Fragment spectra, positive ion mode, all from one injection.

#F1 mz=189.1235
strong (>30%): 86.0970 [C5H12N+ (loss of C3H5NO3)] 132.1020 [C6H14NO2+ (loss of C2H3NO)] 143.1179 [C7H15N2O+ (loss of CH2O2)]
medium (5-30%): 75.0559 [C2H7N2O+ (loss of C6H10O2)] 87.1002 144.1215 189.1235 [C8H17N2O3+ (precursor)]
weak (<5%): 100.0397 [C4H6NO2+ (loss of C4H11NO)] 133.1055 144.0654 [C6H10NO3+ (loss of C2H7N)]
Result: C8H17N2O3+; most likely C8H16N2O3 as [M+H]+. No structure assigned. Class: Carboxylic acids and derivatives. (p = 0.95). Observed at 0.6 min.
Structure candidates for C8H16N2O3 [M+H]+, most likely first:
  15% Gly-Ile, CCC(C)C(NC(=O)CN)C(=O)O
  12% Gly-Leu, CC(C)CC(NC(=O)CN)C(=O)O
  73% none of these

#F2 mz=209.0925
strong (>30%): 191.0815 [C10H11N2O2+ (loss of H2O)]
medium (5-30%): 87.0446 [C4H7O2+ (loss of C6H6N2O)] 103.0394 [C4H7O3+ (loss of C6H6N2)] 121.0399 [C6H5N2O+ (loss of C4H8O2)] 139.0502 [C6H7N2O2+ (loss of C4H6O)] 149.0598 [C9H9O2+ (loss of CH4N2O)] 167.0701 [C9H11O3+ (loss of CH2N2)] 192.0872 192.1045 209.0930 [C10H13N2O3+ (precursor)]
Result: Tentative composition C10H13N2O3+. (p = 0.56). Observed at 0.6 min.

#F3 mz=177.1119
strong (>30%): 97.0652 [C6H9O+ (loss of C2H8O3)] 141.0910 [C8H13O2+ (loss of 2 H2O)]
medium (5-30%): 81.0705 [C6H9+ (loss of C2H8O4)] 95.0860 [C7H11+ (loss of CH6O4)] 98.0685 119.0494 123.0806 [C8H11O+ (loss of 3 H2O)] 128.9508 142.0944 146.9613
Result: C8H17O4+; most likely C8H16O4 as [M+H]+. No structure assigned. (p = 0.96). Observed at 0.7 min.
Structure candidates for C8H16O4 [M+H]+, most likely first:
  18% CC(O)C1(O)CCC(O)OC1C (in silico)
  4% 2,3-Dihydropyrenophorolic acid, CC(O)CCC(O)CCC(=O)O
  78% none of these

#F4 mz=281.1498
strong (>30%): 136.0757 [C8H10NO+ (loss of C6H11NO3)]
medium (5-30%): 137.0794 165.0544 [C9H9O3+ (loss of C5H12N2O)] 182.0811 [C9H12NO3+ (loss of C5H9NO)] 221.0820 [C12H13O4+ (loss of C2H8N2)] 253.0009 271.0170 281.1503 [C14H21N2O4+ (precursor)]
weak (<5%): 115.0883 120.0822
Result: C14H21N2O4+; most likely C14H20N2O4 as [M+H]+. No structure assigned. Class: Carboxylic acids and derivatives. (p = 0.98). Observed at 0.7 min.

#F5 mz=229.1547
strong (>30%): 84.0450 [C4H6NO+ (loss of C7H15NO2)] 86.0970 [C5H12N+ (loss of C6H9NO3)] 116.0709 [C5H10NO2+ (loss of C6H11NO)] 118.0865 [C5H12NO2+ (loss of C6H9NO)] 167.0703 183.1129 [C9H15N2O2+ (loss of C2H6O)] 229.1545 [C11H21N2O3+ (precursor)]
medium (5-30%): 115.0870 [C5H11N2O+ (loss of C6H10O2)] 169.0861 [C9H13O3+ (loss of C2H8N2)] 184.1165
Result: C11H21N2O3+; most likely C11H20N2O3 as [M+H]+. No structure assigned. Class: Carboxylic acids and derivatives. (p = 0.93). Observed at 0.8 min.

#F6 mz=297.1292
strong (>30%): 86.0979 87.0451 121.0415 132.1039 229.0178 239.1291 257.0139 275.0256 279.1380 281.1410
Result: No confident match or formula. Observed at 0.9 min.

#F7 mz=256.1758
strong (>30%): 89.0602 [C4H9O2+ (loss of C6H17NO4)] 133.0859 [C6H13O3+ (loss of C4H13NO3)] 140.0681 196.1332 239.1486 [C10H23O6+ (loss of NH3)]
medium (5-30%): 123.1171 [C9H15+ (loss of CH11NO6)] 177.1146 197.1364 215.0363 240.1565
Result: Composition C10H26NO6+; not identified further. Another ion of the same compound would help confirm this. (p = 0.91). Observed at 1.0 min.

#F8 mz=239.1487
strong (>30%): 89.0602 [C4H9O2+ (loss of C6H14O4)] 133.0860 [C6H13O3+ (loss of C4H10O3)]
medium (5-30%): 239.1485 [C10H23O6+ (precursor)]
weak (<5%): 90.0635 151.0964 [C6H15O4+ (loss of C4H8O2)] 177.1119 [C8H17O4+ (loss of C2H6O2)] 216.0543
Result: Composition C10H23O6+; not identified further. Class: Organooxygen compounds. Possibly formed in the source. (p = 1.00). Observed at 1.1 min.

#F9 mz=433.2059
strong (>30%): 188.0705 [C11H10NO2+] 205.0970 [C11H13N2O2+]
medium (5-30%): 146.0598 [C9H8NO+] 181.0497 [C9H9O4+] 189.0740 303.0854
weak (<5%): 140.0699 144.0824 159.0938 188.0469
Result: C21H29N4O6+; most likely C21H28N4O6 as [M+H]+. No structure assigned. (p = 0.97). Observed at 1.1 min.

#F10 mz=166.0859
strong (>30%): 120.0810 [C8H10N+ (loss of CH2O2)]
medium (5-30%): 84.9602 85.0653 [C5H9O+ (loss of C4H3NO)] 102.9706 107.0858 [C8H11+ (loss of CHNO2)] 109.0651 [C7H9O+ (loss of C2H3NO)] 121.0843 125.0598 [C7H9O2+ (loss of C2H3N)] 149.0597 [C9H9O2+ (loss of NH3)] 149.0962
Result: Composition C9H12NO2+; not identified further. Possibly formed in the source. (p = 1.00). Observed at 1.1 min.

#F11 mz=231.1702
strong (>30%): 86.0969 [C5H12N+ (loss of C6H11NO3)] 132.1019 [C6H14NO2+ (loss of C5H9NO)] 231.1699 [C11H23N2O3+ (precursor)]
medium (5-30%): 84.9610 111.0819 116.0722 122.0617 125.0963 [C8H13O+ (loss of C3H10N2O2)] 185.1646 [C10H21N2O+ (loss of CH2O2)] 186.1123 [C9H16NO3+ (loss of C2H7N)]
Result: C11H23N2O3+; most likely C11H22N2O3 as [M+H]+. No structure assigned. (p = 0.93). Observed at 1.2 min.

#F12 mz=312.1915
strong (>30%): 266.1862 [C14H24N3O2+ (loss of CH2O2)] 312.1914 [C15H26N3O4+ (precursor)]
medium (5-30%): 89.0604 103.0394 [C4H7O3+] 110.0717 [C5H8N3+] 151.0389 [C8H7O3+ (loss of C7H19N3O)] 156.0789 221.1685 267.1903 297.1541
Result: C15H26N3O4+; most likely C15H25N3O4 as [M+H]+. No structure assigned. (p = 0.95). Observed at 1.2 min.
Structure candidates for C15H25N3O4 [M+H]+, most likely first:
  7% O=C(CCCCCCCCO)NC(Cc1cnc[nH]1)C(=O)O (in silico)
  4% CCCCCC1OC(O)CC1n1cnc(CC(N)C(=O)O)c1
  3% CCCCCCCC(O)C(=O)NC(Cc1cnc[nH]1)C(=O)O (in silico)
  86% none of these

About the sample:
Species: Homo sapiens
Acquired on: Q Exactive
Preparation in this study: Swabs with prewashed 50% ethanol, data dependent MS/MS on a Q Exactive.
Extract: 50% ethanol swab
Material: skin or object surface swab
Dataset: MS Group 4 Person 4.1 through 4.4
